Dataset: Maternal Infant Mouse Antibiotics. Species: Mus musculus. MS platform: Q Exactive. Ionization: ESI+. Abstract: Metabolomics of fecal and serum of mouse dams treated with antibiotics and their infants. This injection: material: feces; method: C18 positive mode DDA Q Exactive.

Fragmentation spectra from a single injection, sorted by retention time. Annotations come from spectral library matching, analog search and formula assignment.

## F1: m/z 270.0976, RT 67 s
strong (>30%): 160.040 [C9H6NO2+ loss of C3H10O4] 164.071 [C9H10NO2+ loss of C3H6O4] 188.034 [C10H6NO3+ loss of C2H10O3] 192.066 [C10H10NO3+ loss of C2H6O3] 220.061 [C11H10NO4+ loss of CH6O2] 252.087 [C12H14NO5+ loss of H2O]
medium (5-30%): 104.050 [C7H6N+ loss of C5H10O6] 107.049 [C7H7O+ loss of C5H9NO5] 132.045 [C8H6NO+ loss of C4H10O5] 134.060 [C8H8NO+ loss of C4H8O5] 136.076 [C8H10NO+ loss of C4H6O5] 165.074 178.050 [C9H8NO3+ loss of C3H8O3] 193.069 210.077 [C10H12NO4+ loss of C2H4O2] 224.092 [C11H14NO4+ loss of CH2O2] 238.071 [C11H12NO5+ loss of CH4O] 253.090 270.097 [C12H16NO6+ (precursor)]
weak (<5%): 79.054 [C6H7+ loss of C6H9NO6] 84.960 135.044 [C8H7O2+ loss of C4H9NO4] 149.060 [C9H9O2+ loss of C3H7NO4] 189.038 248.901
Result: Ion C12H16NO6+, likely [M+H]+ of C12H15NO6; structure open.

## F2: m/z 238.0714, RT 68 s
strong (>30%): 59.050 [C3H7O+ loss of C8H5NO4] 105.034 [C7H5O+ loss of C4H7NO4] 134.060 [C8H8NO+ loss of C3H4O4] 149.060 [C9H9O2+ loss of C2H3NO3] 160.040 [C9H6NO2+ loss of C2H6O3] 163.076 [C10H11O2+ loss of CHNO3] 192.066 [C10H10NO3+ loss of CH2O2]
medium (5-30%): 57.034 [C3H5O+ loss of C8H7NO4] 101.060 [C5H9O2+ loss of C6H3NO3] 106.065 [C7H8N+ loss of C4H4O5] 132.045 [C8H6NO+ loss of C3H6O4] 161.043 162.055 [C9H8NO2+ loss of C2H4O3] 164.071 [C9H10NO2+ loss of C2H2O3] 178.050 [C9H8NO3+ loss of C2H4O2] 188.034 [C10H6NO3+ loss of CH6O2] 206.045 [C10H8NO4+ loss of CH4O] 220.061 [C11H10NO4+ loss of H2O]
weak (<5%): 58.066 [C3H8N+ loss of C8H4O5] 91.054 [C7H7+ loss of C4H5NO5] 176.071 [C10H10NO2+ loss of CH2O3] 193.069 194.118 196.145 238.072 [C11H12NO5+ (precursor)]
Result: Ion C11H12NO5+, likely [M+H]+ of C11H11NO5; structure open.

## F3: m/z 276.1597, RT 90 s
strong (>30%): 116.107 [C6H14NO+ loss of C10H8O2] 176.107 [C11H14NO+ loss of C5H8O2] 186.092 [C12H12NO+ loss of C4H10O2] 276.160 [C16H22NO3+ (precursor)]
medium (5-30%): 55.055 [C4H7+] 93.959 101.060 [C5H9O2+ loss of C11H13NO] 111.044 [C6H7O2+ loss of C10H15NO] 144.082 [C10H10N+ loss of C6H12O3] 168.081 172.076 [C11H10NO+ loss of C5H12O2] 188.071 [C11H10NO2+ loss of C5H12O] 193.878 195.091 214.086 [C13H12NO2+ loss of C3H10O] 241.097 259.108
weak (<5%): 50.031 72.913 132.036 135.113 201.230
Result: The ion is C16H22NO3+.

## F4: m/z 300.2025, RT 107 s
strong (>30%): 89.060 [C4H9O2+] 133.086 [C6H13O3+ loss of C6H17NO4]
medium (5-30%): 70.065 92.897 105.034 [C7H5O+ loss of C5H25NO6] 107.086 [C8H11+ loss of C4H19NO7] 114.029 116.071 158.118 [C8H16NO2+ loss of C4H14O5] 163.076 [C10H11O2+ loss of C2H19NO5] 177.113 179.924 239.150 [C10H23O6+ loss of C2H7NO] 283.176 [C12H27O7+ loss of NH3]
Result: The ion is C12H30NO7+. Likely class: Organooxygen compounds.

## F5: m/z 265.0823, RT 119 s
strong (>30%): 221.056 [C10H9N2O4+ loss of C2H4O] 247.072 [C12H11N2O4+ loss of H2O] 265.082 [C12H13N2O5+ (precursor)]
medium (5-30%): 70.065 [C4H8N+ loss of C8H5NO5] 72.081 105.034 [C7H5O+ loss of C5H8N2O4] 109.065 [C7H9O+ loss of C5H4N2O4] 116.071 117.074 120.081 [C8H10N+ loss of C4H3NO5] 121.084 122.071 130.086 135.044 [C8H7O2+ loss of C4H6N2O3] 135.092 [C8H11N2+ loss of C4H2O5] 163.075 [C10H11O2+ loss of C2H2N2O3] 169.086 [C9H13O3+ loss of C3N2O2] 177.066 [C9H9N2O2+ loss of C3H4O3] 219.077 [C11H11N2O3+ loss of CH2O2] 222.060 248.075 249.110
weak (<5%): 59.050 [C3H7O+] 93.070 [C7H9+ loss of C5H4N2O5] 101.060 [C5H9O2+ loss of C7H4N2O3] 112.076 [C6H10NO+ loss of C6H3NO4] 171.907 177.055 [C10H9O3+ loss of C2H4N2O2]
Result: The ion is C12H13N2O5+.

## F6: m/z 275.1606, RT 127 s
strong (>30%): 74.060 [C3H8NO+] 86.097 [C5H12N+ loss of C7H11NO5] 105.070 [C8H9+ loss of C4H14N2O5] 126.022 132.102 [C6H14NO2+ loss of C6H9NO3] 216.160 [C11H22NO3+ loss of CHNO2]
medium (5-30%): 93.070 [C7H9+ loss of C5H14N2O5] 97.065 [C6H9O+ loss of C6H14N2O4] 107.086 [C8H11+ loss of C4H12N2O5] 116.071 [C5H10NO2+ loss of C7H13NO3] 123.044 [C7H7O2+ loss of C5H16N2O3] 133.065 [C9H9O+ loss of C3H14N2O4] 144.066 [C6H10NO3+ loss of C6H13NO2] 146.082 [C6H12NO3+ loss of C6H11NO2] 149.133 [C11H17+ loss of CH6N2O5] 151.076 [C9H11O2+ loss of C3H12N2O3] 159.117 165.055 [C9H9O3+ loss of C3H14N2O2] 179.070 [C10H11O3+ loss of C2H12N2O2] 182.081 [C9H12NO3+ loss of C3H11NO2] 188.070 198.149 [C11H20NO2+ loss of CH3NO3] 205.123 221.082 221.154 223.133 239.092 258.080
Result: The ion is C12H23N2O5+. Another ion of the same compound would help confirm this.

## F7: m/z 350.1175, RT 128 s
strong (>30%): 106.065 [C7H8N+ from *C(N)c1ccccc1]
medium (5-30%): 70.066 [C4H8N+] 107.069 114.001 [C4H4NOS+] 160.043 [C6H10NO2S+ loss of C10H10N2O2] 164.053 [C9H10NS+ loss of C7H10N2O4] 174.055 [C10H8NO2+ loss of C6H12N2O2S] 192.048 [C10H10NOS+ loss of C6H10N2O3]
Result: [M+H]+, C16H19N3O4S, CC1(C)SC2C(NC(=O)C(N)c3ccccc3)C(=O)N2C1C(=O)O, Ampicillin [level 2]. Class: Organoheterocyclic compounds > Lactams.

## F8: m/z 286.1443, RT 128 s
strong (>30%): 186.092 [C12H12NO+ loss of C5H8O2] 286.144 [C17H20NO3+ (precursor)]
medium (5-30%): 55.055 [C4H7+] 101.060 [C5H9O2+ loss of C12H11NO] 187.095
weak (<5%): 59.050 [C3H7O+] 61.988 70.878 72.081 [C4H10N+] 81.070 [C6H9+] 83.049 [C5H7O+] 84.081 [C5H10N+] 86.097 [C5H12N+] 95.086 [C7H11+ loss of C10H9NO3] 107.086 [C8H11+ loss of C9H9NO3] 108.081 [C7H10N+ loss of C10H10O3] 128.071 [C6H10NO2+ loss of C11H10O] 128.107 [C7H14NO+ loss of C10H6O2] 140.071 [C7H10NO2+ loss of C10H10O] 150.091 [C9H12NO+ loss of C8H8O2] 168.102 [C9H14NO2+ loss of C8H6O] 195.113 251.095
Result: The ion is C17H20NO3+.

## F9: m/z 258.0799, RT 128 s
strong (>30%): 105.070 [C8H9+ loss of C3H7NO4S] 126.022 [C2H8NO3S+ loss of C9H8O] 196.133 214.144
medium (5-30%): 106.073 121.065 [C8H9O+ loss of C3H7NO3S] 181.086 [C10H13O3+ loss of CH3NOS] 181.097 223.097 241.107 242.176
weak (<5%): 70.066 [C4H8N+ loss of C7H8O4S] 72.081 [C4H10N+ loss of C7H6O4S] 127.026 138.092 [C8H12NO+ loss of C3H4O3S]
Result: Ion C11H16NO4S+, likely [M+H]+ of C11H15NO4S; structure open.
Possible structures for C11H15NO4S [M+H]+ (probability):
- O=C(CCc1ccccc1)NCCS(=O)(=O)O (in silico): 0.09
- other: 0.91

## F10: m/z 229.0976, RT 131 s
strong (>30%): 158.097 [C11H12N+ loss of C2HNO2] 183.092 [C12H11N2+ loss of CH2O2] 229.098 [C13H13N2O2+ (precursor)]
medium (5-30%): 130.065 [C9H8N+ loss of C4H5NO2] 146.060 [C9H8NO+ loss of C4H5NO] 168.081 [C12H10N+ loss of CH3NO2] 184.095 188.071 [C11H10NO2+ loss of C2H3N] 214.087
weak (<5%): 74.024 [C2H4NO2+ loss of C11H9N] 105.070 [C8H9+ loss of C5H4N2O2] 144.081 [C10H10N+ loss of C3H3NO2] 149.060 [C9H9O2+ loss of C4H4N2] 154.065 [C11H8N+ loss of C2H5NO2] 155.070 157.089
Result: The ion is C13H13N2O2+.

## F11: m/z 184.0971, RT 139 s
strong (>30%): 124.076 [C7H10NO+ loss of C2H4O2] 184.097 [C9H14NO3+ (precursor)]
medium (5-30%): 84.960 95.086 [C7H11+ loss of C2H3NO3] 110.060 [C6H8NO+ loss of C3H6O2] 113.964 114.957 116.972 117.980 122.097 [C8H12N+ loss of CH2O3] 123.081 [C8H11O+ loss of CH3NO2] 125.079 138.092 [C8H12NO+ loss of CH2O2] 166.086 [C9H12NO2+ loss of H2O]
weak (<5%): 107.086 [C8H11+ loss of CH3NO3] 109.065 [C7H9O+ loss of C2H5NO2]
Result: Ion C9H14NO3+, likely [M+H]+ of C9H13NO3; structure open.
Possible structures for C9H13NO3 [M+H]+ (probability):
- CC1(C)OC(=O)C2C(=O)NCCC21: 0.07
- O=C(O)CC12CCCN1C(=O)CC2 (in silico): 0.04
- other: 0.89

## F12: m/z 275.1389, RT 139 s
strong (>30%): 84.081 [C5H10N+ loss of C10H9NO3] 112.076 [C6H10NO+ loss of C9H9NO2] 130.087 [C6H12NO2+ loss of C9H7NO] 140.071 [C7H10NO2+ loss of C8H9NO] 159.092 [C10H11N2+ loss of C5H8O3] 202.086 [C12H12NO2+ loss of C3H7NO] 257.129 [C15H17N2O2+ loss of H2O]
medium (5-30%): 101.060 [C5H9O2+ loss of C10H10N2O] 130.065 [C9H8N+ loss of C6H11NO3] 135.081 [C9H11O+ loss of C6H8N2O2] 141.074 161.096 163.076 [C10H11O2+ loss of C5H8N2O] 181.086 [C10H13O3+ loss of C5H6N2] 184.076 [C12H10NO+ loss of C3H9NO2] 223.133 248.023 256.191 258.132 259.100 266.034 275.139 [C15H19N2O3+ (precursor)]
weak (<5%): 113.079 160.095 221.118 [C13H17O3+ loss of C2H2N2] 238.181 239.118 [C15H15N2O+ loss of 2 H2O] 257.195
Result: Ion C15H19N2O3+, likely [M+H]+ of C15H18N2O3; structure open.
Possible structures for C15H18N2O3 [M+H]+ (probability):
- O=C(O)CCCCNCC(=O)c1c[nH]c2ccccc12 (in silico): 0.10
- other: 0.90

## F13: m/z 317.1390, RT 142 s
strong (>30%): 123.044 [C7H7O2+ loss of C11H14O3] 149.060 [C9H9O2+ loss of C9H12O3] 175.076 [C11H11O2+ loss of C7H10O3] 299.128 [C18H19O4+ loss of H2O]
medium (5-30%): 72.081 82.065 124.048 125.060 [C7H9O2+ loss of C11H12O3] 127.039 [C6H7O3+ loss of C12H14O2] 137.060 [C8H9O2+ loss of C10H12O3] 150.063 151.076 [C9H11O2+ loss of C9H10O3] 158.118 163.076 [C10H11O2+ loss of C8H10O3] 176.079 189.091 [C12H13O2+ loss of C6H8O3] 193.086 [C11H13O3+ loss of C7H8O2] 271.108 300.131
weak (<5%): 81.070 [C6H9+] 105.070 [C8H9+] 146.060
Result: The ion is C18H21O5+.

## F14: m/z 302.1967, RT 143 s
strong (>30%): 112.076 [C6H10NO+ loss of C9H18O4] 140.071 [C7H10NO2+ loss of C8H18O3] 302.197 [C15H28NO5+ (precursor)]
medium (5-30%): 55.055 [C4H7+] 84.081 [C5H10N+] 100.076 [C5H10NO+] 101.060 [C5H9O2+] 144.102 [C7H14NO2+ loss of C8H14O3] 159.092 166.123 [C10H16NO+ loss of C5H12O4] 184.133 [C10H18NO2+ loss of C5H10O3] 266.175 [C15H24NO3+ loss of 2 H2O]
weak (<5%): 70.066 [C4H8N+] 83.049 [C5H7O+] 93.070 [C7H9+] 113.079 121.101 [C9H13+ loss of C6H15NO5] 141.074 149.096 [C10H13O+ loss of C5H15NO4] 202.144 [C10H20NO3+ loss of C5H8O2] 220.170 [C14H22NO+ loss of CH6O4] 238.180 [C14H24NO2+ loss of CH2O2 + H2O] 248.165 [C15H22NO2+ loss of 3 H2O] 267.179 285.123
Result: Ion C15H28NO5+, likely [M+H]+ of C15H27NO5; structure open.

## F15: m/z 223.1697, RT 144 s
strong (>30%): 81.070 [C6H9+ loss of C8H14O2] 93.070 [C7H9+ loss of C7H14O2] 95.086 [C7H11+ loss of C7H12O2] 107.086 [C8H11+ loss of C6H12O2] 109.101 [C8H13+ loss of C6H10O2] 123.117 [C9H15+ loss of C5H8O2] 165.055
medium (5-30%): 58.066 67.055 [C5H7+ loss of C9H16O2] 79.055 [C6H7+ loss of C8H16O2] 91.054 [C7H7+ loss of C7H16O2] 96.089 113.964 119.049 [C8H7O+ loss of C6H16O] 121.065 [C8H9O+ loss of C6H14O] 121.101 [C9H13+ loss of C5H10O2] 141.959 155.975 159.969 163.148 [C12H19+ loss of C2H4O2] 178.123 187.148 [C14H19+ loss of 2 H2O] 205.159 [C14H21O+ loss of H2O] 223.170 [C14H23O2+ (precursor)]
weak (<5%): 117.070 [C9H9+ loss of C5H14O2] 177.164 [C13H21+ loss of CH2O2]
Result: The ion is C14H23O2+.

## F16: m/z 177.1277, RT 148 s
strong (>30%): 58.066 88.022 91.054 [C7H7+ loss of C5H10O] 105.034 [C7H5O+ loss of C5H12] 117.070 [C9H9+ loss of C3H8O] 119.049 [C8H7O+ loss of C4H10] 128.951 133.101 [C10H13+ loss of C2H4O] 135.117 [C10H15+ loss of C2H2O] 159.117 [C12H15+ loss of H2O] 177.127 [C12H17O+ (precursor)]
medium (5-30%): 73.029 73.040 91.891 101.060 107.086 [C8H11+ loss of C4H6O] 118.065 119.086 [C9H11+ loss of C3H6O] 131.086 [C10H11+ loss of C2H6O] 131.975 134.105 135.945 137.097 [C9H13O+ loss of C3H4] 145.029 146.962 149.024 149.133 [C11H17+ loss of CO] 159.081
Result: The ion is C12H17O+.

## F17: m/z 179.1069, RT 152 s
strong (>30%): 119.086 [C9H11+ loss of C2H4O2]
medium (5-30%): 91.054 [C7H7+ loss of C4H8O2] 111.969 117.070 [C9H9+ loss of C2H6O2] 120.089 133.101 [C10H13+ loss of CH2O2] 137.096 [C9H13O+ loss of C2H2O] 161.096 [C11H13O+ loss of H2O] 179.107 [C11H15O2+ (precursor)]
Result: The ion is C11H15O2+.

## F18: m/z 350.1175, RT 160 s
strong (>30%): 160.043 [C6H10NO2S+ loss of C10H10N2O2]
medium (5-30%): 105.070 [C8H9+] 114.037 [C5H8NS+] 161.046 191.082 [C10H11N2O2+ loss of C6H9NO2S]
Result: Ion C16H20N3O4S+, likely [M+H]+ of C16H19N3O4S; structure open.
Possible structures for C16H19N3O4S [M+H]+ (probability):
- Ampicillin, CC1(C)SC2C(NC(=O)C(N)c3ccccc3)C(=O)N2C1C(=O)O: 0.30
- CC1(C)SC(C2NC(=O)C(c3ccccc3)NC2=O)NC1C(=O)O: 0.13
- other: 0.57

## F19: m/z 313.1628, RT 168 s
strong (>30%): 149.060 [C9H9O2+ loss of C5H17NaO4]
medium (5-30%): 105.034 [C7H5O+] 154.087 313.163 [C14H26NaO6+ (precursor)]
Result: The ion is C14H26NaO6+. Another ion of the same compound would help confirm this.

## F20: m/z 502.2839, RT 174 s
strong (>30%): 126.022 [C2H8NO3S+]
medium (5-30%): 81.070 [C6H9+] 95.086 [C7H11+] 107.086 [C8H11+] 109.101 [C8H13+] 119.086 [C9H11+] 121.101 [C9H13+] 133.101 [C10H13+] 145.101 [C11H13+] 159.117 [C12H15+] 161.133 [C12H17+] 173.133 [C13H17+] 185.133 [C14H17+] 199.148 [C15H19+] 281.227 295.242 [C22H31+] 305.227 [C23H29+ loss of C2H15NO7S] 323.238 [C23H31O+ loss of C2H13NO6S] 324.241 341.248 [C23H33O2+ loss of C2H11NO5S] 466.262 [C25H40NO5S+ loss of 2 H2O]
weak (<5%): 86.097 [C5H12N+] 93.070 [C7H9+] 105.070 [C8H9+] 147.117 [C11H15+] 157.101 [C12H13+] 215.144 [C15H19O+] 448.251 [C25H38NO4S+ loss of 3 H2O]
Result: Ion C25H44NO7S+, likely [M+H]+ of C25H43NO7S; structure open. Likely class: Steroids and steroid derivatives.
Possible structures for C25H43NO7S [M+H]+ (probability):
- CC(CC(=O)NCCS(=O)(=O)O)C1CCC2C3C(O)C(O)C4CC(O)CCC4(C)C3CCC12C (in silico): 0.15
- other: 0.85

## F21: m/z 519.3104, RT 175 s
strong (>30%): 126.022 [C2H8NO3S+]
medium (5-30%): 74.097 [C4H12N+] 95.086 [C7H11+] 133.101 [C10H13+] 145.102 [C11H13+] 147.117 [C11H15+] 159.117 [C12H15+] 161.133 [C12H17+] 177.055 [C10H9O3+] 281.227 [C21H29+] 305.226 323.237 341.248 [C23H33O2+ loss of C2H14N2O5S] 448.252 [C25H38NO4S+ loss of H9NO3] 466.263 [C25H40NO5S+ loss of 2 H2O + NH3] 467.266
weak (<5%): 109.101 [C8H13+] 119.086 [C9H11+] 121.101 [C9H13+] 171.117 [C13H15+] 173.133 [C13H17+] 199.148 [C15H19+] 295.243 [C22H31+] 299.237
Result: Ion C25H47N2O7S+, likely [M+NH4]+ of C25H43NO7S; structure open. Likely class: Steroids and steroid derivatives.
Possible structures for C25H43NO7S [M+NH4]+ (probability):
- CC(CC(=O)NCCS(=O)(=O)O)C1CCC2C3C(O)CC4CC(O)CCC4(C)C3CC(O)C12C: 0.16
- CC(CC(=O)NCCS(=O)(=O)O)C1CCC2C3C(O)C(O)C4CC(O)CCC4(C)C3CCC12C (in silico): 0.12
- CC12CCC(O)CC1CC(O)C1C2CC(O)C2(C)C(CCCC(=O)NCCS(=O)(=O)O)CCC12: 0.04
- other: 0.68

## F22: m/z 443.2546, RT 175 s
strong (>30%): 72.081 [C4H10N+] 137.060 [C8H9O2+] 250.144 [C14H20NO3+ loss of C11H15NO2] 267.171 [C14H23N2O3+ loss of C11H12O2]
medium (5-30%): 130.123 [C7H16NO+] 179.070 [C10H11O3+] 206.118 [C12H16NO2+] 249.160 [C14H21N2O2+ loss of C11H14O3]
weak (<5%): 295.202 [C16H27N2O3+ loss of C9H8O2]
Result: Ion C25H35N2O5+, likely [M+H]+ of C25H34N2O5; structure open.
